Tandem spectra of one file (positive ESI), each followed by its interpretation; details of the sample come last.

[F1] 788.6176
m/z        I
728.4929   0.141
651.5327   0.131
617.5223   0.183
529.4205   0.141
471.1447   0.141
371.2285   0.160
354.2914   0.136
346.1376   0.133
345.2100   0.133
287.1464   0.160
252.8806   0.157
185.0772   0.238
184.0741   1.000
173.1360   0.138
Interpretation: phosphatidylcholine; PC 36:1; C44H86NO8P; [M+H]+. RT = 658 s

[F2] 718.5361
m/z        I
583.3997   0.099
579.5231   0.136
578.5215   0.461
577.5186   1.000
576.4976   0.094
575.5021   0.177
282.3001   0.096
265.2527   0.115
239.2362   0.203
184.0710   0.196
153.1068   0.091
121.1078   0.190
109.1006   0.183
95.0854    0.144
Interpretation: The ion is C39H77NO8P+. Class: Glycerophospholipids. RT = 647 s.
Peak formulas, by exact mass: 577.5186 C37H69O4+ (loss of C2H8NO4P); 576.4976 C36H66NO4+ (loss of C3H11O4P); 575.5021 C37H67O4+ (loss of C2H10NO4P); 265.2527 C18H33O+; 239.2362 C16H31O+; 109.1006 C8H13+; 95.0854 C7H11+

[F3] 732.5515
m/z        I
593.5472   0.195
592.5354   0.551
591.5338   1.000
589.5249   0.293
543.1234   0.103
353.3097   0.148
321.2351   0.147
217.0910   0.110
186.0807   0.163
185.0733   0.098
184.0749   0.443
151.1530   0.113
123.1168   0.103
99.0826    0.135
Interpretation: The ion is C40H79NO8P+. Class: Glycerophospholipids. RT = 496 s.
Peak formulas, by exact mass: 593.5472 C38H73O4+ (loss of C2H6NO4P); 591.5338 C38H71O4+ (loss of C2H8NO4P); 353.3097 C25H39N+•; 184.0749 C12H10NO+; 123.1168 C9H15+

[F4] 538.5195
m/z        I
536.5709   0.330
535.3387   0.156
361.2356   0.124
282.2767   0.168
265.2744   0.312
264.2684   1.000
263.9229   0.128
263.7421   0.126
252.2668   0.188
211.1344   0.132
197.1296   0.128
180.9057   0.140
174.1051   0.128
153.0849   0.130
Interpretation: Fragments are those of a ceramide. Mass fits Cer 18:1;O2/16:0, C34H67NO3, as [M+H]+. RT = 521 s.
Peak formulas, by exact mass: 282.2767 C18H36NO+; 264.2684 C18H34N+; 252.2668 C17H34N+

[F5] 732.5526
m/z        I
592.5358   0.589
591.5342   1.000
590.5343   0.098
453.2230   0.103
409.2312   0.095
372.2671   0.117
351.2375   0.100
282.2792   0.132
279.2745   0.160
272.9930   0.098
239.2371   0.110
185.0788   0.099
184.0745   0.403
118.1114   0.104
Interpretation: The ion is C40H79NO8P+. Class: Glycerophospholipids. RT = 494 s.
Peak formulas, by exact mass: 591.5342 C38H71O4+ (loss of C2H8NO4P); 409.2312 C19H38O7P+; 282.2792 C18H36NO+; 239.2371 C16H31O+; 184.0745 C12H10NO+

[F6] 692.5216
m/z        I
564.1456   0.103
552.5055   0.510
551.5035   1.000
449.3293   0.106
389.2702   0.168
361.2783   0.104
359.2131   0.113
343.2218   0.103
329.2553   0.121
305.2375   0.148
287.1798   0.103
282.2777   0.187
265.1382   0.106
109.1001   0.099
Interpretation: phosphatidylethanolamine; PE 32:0; C37H74NO8P; [M+H]+. RT = 507 s.
Peak formulas, by exact mass: 551.5035 C35H67O4+ (loss of C2H8NO4P); 361.2783 C26H35N+•; 343.2218 C15H36O6P+; 287.1798 C22H23+; 282.2777 C18H36NO+; 109.1001 C8H13+

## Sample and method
Source: Pseudomonas aeruginosa
Instrument: maXis
Strain: PACF08
Treatment: no bicarbonate (control)
Dataset: Bicarbonate and Pseudomonas 3D
Tags: 3D Microbial culture
Repository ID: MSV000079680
